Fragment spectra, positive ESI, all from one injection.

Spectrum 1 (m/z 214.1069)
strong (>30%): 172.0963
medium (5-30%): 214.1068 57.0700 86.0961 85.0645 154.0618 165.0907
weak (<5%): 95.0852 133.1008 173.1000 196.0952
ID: Fragment formulas: 172.0963 C8H14NO3+, 86.0961 C5H12N+, 57.0700 C4H9+. Ion formula C10H16NO4+; adduct and structure open. Confidence 1.00. RT 206 s.

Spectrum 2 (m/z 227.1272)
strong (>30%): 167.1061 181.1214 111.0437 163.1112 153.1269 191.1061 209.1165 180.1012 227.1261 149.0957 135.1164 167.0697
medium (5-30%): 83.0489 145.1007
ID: Fragments: 181.1214 C11H17O2+, 167.1061 C10H15O2+, 111.0437 C6H7O2+. Ion formula C12H19O4+; adduct and structure open. Confidence 1.00. RT 225 s.

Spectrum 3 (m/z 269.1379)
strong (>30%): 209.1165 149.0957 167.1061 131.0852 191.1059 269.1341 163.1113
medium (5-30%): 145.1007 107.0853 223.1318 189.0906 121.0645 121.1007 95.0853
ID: Likely formula C14H20O5 ([M+H]+, ion C14H21O5+). Confidence 0.78. RT 196 s.

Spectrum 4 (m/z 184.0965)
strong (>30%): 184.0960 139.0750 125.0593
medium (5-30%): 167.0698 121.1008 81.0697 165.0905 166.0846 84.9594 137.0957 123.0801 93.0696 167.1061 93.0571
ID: Fragments: 167.0698 C9H11O3+, 139.0750 C8H11O2+, 125.0593 C7H9O2+, 123.0801 C8H11O+, 93.0696 C7H9+, 81.0697 C6H9+. Likely formula C9H13NO3 ([M+H]+, ion C9H14NO3+). Confidence 0.91. RT 195 s.
Possible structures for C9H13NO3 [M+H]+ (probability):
3-Aipta, CC(=O)C1=C(O)C(C(C)C)NC1=O, p=19%
none of these, p=81%

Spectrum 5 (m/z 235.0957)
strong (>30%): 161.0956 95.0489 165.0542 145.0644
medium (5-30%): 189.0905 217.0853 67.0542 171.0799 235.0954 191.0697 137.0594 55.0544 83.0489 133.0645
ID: Ion formula C13H15O4+; adduct and structure open. Confidence 1.00. RT 232 s.

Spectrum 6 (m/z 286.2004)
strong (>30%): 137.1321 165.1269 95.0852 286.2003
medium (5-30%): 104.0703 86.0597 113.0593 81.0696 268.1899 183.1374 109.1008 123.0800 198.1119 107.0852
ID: Peaks explained: 165.1269 C11H17O+, 137.1321 C10H17+, 104.0703 C4H10NO2+, 95.0852 C7H11+. Ion formula C15H28NO4+; adduct and structure open. Confidence 1.00. RT 228 s.

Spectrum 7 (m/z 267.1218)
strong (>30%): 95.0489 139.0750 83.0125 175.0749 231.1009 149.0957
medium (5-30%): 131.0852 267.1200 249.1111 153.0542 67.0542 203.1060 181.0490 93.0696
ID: Main product ions: 231.1009 C14H15O3+, 175.0749 C11H11O2+, 149.0957 C10H13O+, 139.0750 C8H11O2+, 95.0489 C6H7O+, 83.0125 C4H3O2+. Ion formula C14H19O5+; adduct and structure open. Confidence 1.00. RT 210 s.

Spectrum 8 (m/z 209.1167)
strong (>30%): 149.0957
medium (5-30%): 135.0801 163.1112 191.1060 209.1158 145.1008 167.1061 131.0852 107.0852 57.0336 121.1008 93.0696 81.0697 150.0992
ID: Ion formula C12H17O3+; adduct and structure open. Confidence 1.00. RT 211 s.

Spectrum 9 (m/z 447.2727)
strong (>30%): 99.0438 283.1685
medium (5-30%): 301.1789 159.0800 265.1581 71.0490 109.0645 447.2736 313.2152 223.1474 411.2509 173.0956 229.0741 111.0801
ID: Fragment formulas: 301.1789 C19H25O3+, 283.1685 C19H23O2+, 159.0800 C11H11O+, 109.0645 C7H9O+, 99.0438 C5H7O2+, 71.0490 C4H7O+. Ion formula C26H39O6+; adduct and structure open. Confidence 1.00. RT 227 s.

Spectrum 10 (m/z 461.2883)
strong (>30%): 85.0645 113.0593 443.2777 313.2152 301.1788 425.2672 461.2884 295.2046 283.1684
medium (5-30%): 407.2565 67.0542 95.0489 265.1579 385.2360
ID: Ion formula C27H41O6+; adduct and structure open. Confidence 1.00. RT 235 s.

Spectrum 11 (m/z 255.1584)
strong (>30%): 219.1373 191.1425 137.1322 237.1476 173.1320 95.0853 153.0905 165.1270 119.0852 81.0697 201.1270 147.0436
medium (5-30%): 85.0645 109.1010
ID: Ion formula C14H23O4+; adduct and structure open. Confidence 1.00. RT 231 s.

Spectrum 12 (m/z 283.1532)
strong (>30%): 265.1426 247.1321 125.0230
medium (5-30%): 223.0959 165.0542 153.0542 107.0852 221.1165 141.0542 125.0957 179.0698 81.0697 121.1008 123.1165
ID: Ion formula C15H23O5+; adduct and structure open. Confidence 0.99. RT 215 s.

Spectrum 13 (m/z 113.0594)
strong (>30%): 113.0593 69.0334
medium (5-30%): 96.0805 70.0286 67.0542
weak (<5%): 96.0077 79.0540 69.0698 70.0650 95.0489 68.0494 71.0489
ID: Fragment formulas: 95.0489 C6H7O+, 69.0698 C5H9+, 69.0334 C4H5O+, 67.0542 C5H7+. Ion formula C6H9O2+; adduct and structure open. Possibly formed in the source. Confidence 1.00. RT 211 s.

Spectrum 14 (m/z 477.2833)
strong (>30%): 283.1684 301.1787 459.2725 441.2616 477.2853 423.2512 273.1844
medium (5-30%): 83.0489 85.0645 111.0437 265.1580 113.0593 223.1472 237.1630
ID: Ion formula C27H41O7+; adduct and structure open. Confidence 1.00. RT 233 s.

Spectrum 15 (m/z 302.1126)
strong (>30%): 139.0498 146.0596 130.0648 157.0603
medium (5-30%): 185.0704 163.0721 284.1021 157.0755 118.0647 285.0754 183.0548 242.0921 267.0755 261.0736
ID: Likely formula C15H15N3O4 ([M+H]+, ion C15H16N3O4+). Confidence 0.94. RT 221 s.

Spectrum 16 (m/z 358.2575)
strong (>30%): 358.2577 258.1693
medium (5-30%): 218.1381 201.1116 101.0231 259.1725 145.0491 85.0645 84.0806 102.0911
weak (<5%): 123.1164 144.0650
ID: Likely formula C19H35NO5 ([M+H]+, ion C19H36NO5+). Confidence 0.99. RT 224 s.
Possible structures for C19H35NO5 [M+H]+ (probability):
CCCCOC(=O)CCC(=O)OCCN1C(C)(C)CC(O)CC1(C)C (in silico), p=20%
CC(C)COC(=O)CCC(=O)OCCN1C(C)(C)CC(O)CC1(C)C (in silico), p=3%
none of these, p=77%

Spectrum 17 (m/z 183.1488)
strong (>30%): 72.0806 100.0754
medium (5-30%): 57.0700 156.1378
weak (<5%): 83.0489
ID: Ion formula C10H19N2O+; adduct and structure open. Confidence 1.00. RT 214 s.

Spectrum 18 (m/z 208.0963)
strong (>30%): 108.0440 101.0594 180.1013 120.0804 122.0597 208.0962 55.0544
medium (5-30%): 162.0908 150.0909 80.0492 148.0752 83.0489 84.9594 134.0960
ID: Fragments: 180.1013 C10H14NO2+, 122.0597 C7H8NO+, 120.0804 C8H10N+, 108.0440 C6H6NO+, 101.0594 C5H9O2+, 55.0544 C4H7+. Ion formula C11H14NO3+; adduct and structure open. Confidence 0.99. RT 224 s.

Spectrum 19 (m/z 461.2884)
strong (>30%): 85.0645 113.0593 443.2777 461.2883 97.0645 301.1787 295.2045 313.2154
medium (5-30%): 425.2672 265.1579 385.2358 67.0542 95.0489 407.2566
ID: Assigned ions: 443.2777 C27H39O5+, 113.0593 C6H9O2+, 97.0645 C6H9O+, 85.0645 C5H9O+. Ion formula C27H41O6+; adduct and structure open. Confidence 1.00. RT 217 s.

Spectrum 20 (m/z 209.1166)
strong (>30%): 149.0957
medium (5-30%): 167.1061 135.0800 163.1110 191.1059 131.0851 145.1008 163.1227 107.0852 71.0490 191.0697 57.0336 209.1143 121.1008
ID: Fragment formulas: 167.1061 C10H15O2+, 163.1110 C11H15O+, 149.0957 C10H13O+, 135.0800 C9H11O+. Ion formula C12H17O3+; adduct and structure open. Confidence 1.00. RT 197 s.

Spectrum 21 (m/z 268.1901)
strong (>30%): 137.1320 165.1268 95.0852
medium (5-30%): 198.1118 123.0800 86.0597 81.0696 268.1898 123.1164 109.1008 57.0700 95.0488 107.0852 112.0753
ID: Main product ions: 198.1118 C10H16NO3+, 165.1268 C11H17O+, 137.1320 C10H17+, 123.0800 C8H11O+, 95.0852 C7H11+, 86.0597 C4H8NO+. Ion formula C15H26NO3+; adduct and structure open. Confidence 1.00. RT 228 s.

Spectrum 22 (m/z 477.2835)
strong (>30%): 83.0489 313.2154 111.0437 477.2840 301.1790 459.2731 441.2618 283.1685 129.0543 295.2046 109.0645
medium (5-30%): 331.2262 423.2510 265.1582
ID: Ion formula C27H41O7+; adduct and structure open. Confidence 1.00. RT 205 s.

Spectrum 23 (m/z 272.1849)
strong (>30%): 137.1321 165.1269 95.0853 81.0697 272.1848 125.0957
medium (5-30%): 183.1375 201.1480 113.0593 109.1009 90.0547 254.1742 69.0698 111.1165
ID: Ion formula C14H26NO4+; adduct and structure open. Confidence 0.99. RT 234 s.

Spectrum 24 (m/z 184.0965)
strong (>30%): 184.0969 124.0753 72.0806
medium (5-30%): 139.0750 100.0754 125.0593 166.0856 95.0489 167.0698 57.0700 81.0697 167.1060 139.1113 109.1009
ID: Ion formula C9H14NO3+; adduct and structure open. Confidence 1.00. RT 227 s.

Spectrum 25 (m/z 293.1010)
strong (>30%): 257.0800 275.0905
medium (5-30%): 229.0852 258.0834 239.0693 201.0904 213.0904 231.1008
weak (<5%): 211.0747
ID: [M+H]+ of Altenuene (C15H16O6); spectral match. C1C(O)C(O)C=C2c3cc(OC)cc(O)c3C(=O)OC12C. Class: Benzopyrans. RT 235 s.

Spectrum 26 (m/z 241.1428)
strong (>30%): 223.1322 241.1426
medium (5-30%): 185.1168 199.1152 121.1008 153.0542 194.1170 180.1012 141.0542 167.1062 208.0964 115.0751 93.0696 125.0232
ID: Fragments: 223.1322 C13H19O3+, 185.1168 C10H17O3+, 153.0542 C8H9O3+, 141.0542 C7H9O3+. Likely formula C13H20O4 ([M+H]+, ion C13H21O4+). Confidence 0.99. RT 226 s.
Possible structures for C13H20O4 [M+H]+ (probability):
Violapyrone L, Cc1c(O)cc(CCCC(O)C(C)C)oc1=O, p=16%
none of these, p=84%

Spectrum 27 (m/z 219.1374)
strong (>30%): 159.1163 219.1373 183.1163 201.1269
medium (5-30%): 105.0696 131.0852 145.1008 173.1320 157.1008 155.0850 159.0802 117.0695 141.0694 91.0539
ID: Peaks explained: 201.1269 C14H17O+, 183.1163 C14H15+, 159.1163 C12H15+, 105.0696 C8H9+. Ion formula C14H19O2+; adduct and structure open. Confidence 1.00. RT 214 s.

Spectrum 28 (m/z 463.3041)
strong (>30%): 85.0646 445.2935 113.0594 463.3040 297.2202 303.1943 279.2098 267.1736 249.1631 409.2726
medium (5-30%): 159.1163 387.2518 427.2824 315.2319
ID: Ion formula C27H43O6+; adduct and structure open. Confidence 1.00. RT 209 s.

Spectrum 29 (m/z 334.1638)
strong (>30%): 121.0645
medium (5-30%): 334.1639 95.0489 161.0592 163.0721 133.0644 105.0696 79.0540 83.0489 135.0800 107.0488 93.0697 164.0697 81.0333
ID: Main product ions: 161.0592 C10H9O2+, 133.0644 C9H9O+, 121.0645 C8H9O+, 95.0489 C6H7O+. Ion formula C18H24NO5+; adduct and structure open. Confidence 1.00. RT 197 s.

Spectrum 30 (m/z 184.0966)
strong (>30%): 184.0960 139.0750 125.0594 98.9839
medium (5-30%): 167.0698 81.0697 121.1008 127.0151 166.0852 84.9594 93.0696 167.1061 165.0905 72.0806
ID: Fragment formulas: 167.0698 C9H11O3+, 139.0750 C8H11O2+, 125.0594 C7H9O2+. Likely formula C9H13NO3 ([M+H]+, ion C9H14NO3+). Confidence 0.90. RT 206 s.
Possible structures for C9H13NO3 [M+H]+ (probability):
3-Aipta, CC(=O)C1=C(O)C(C(C)C)NC1=O, p=19%
none of these, p=81%

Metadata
Organism: Alternaria
Mass spectrometer: Q Exactive
Study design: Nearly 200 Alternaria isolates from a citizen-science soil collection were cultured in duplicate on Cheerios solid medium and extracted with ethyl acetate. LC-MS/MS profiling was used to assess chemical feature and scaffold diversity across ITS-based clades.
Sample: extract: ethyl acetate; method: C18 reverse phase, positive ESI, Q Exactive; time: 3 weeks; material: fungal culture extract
Project: Chemical and Genetic Fungal Diversity
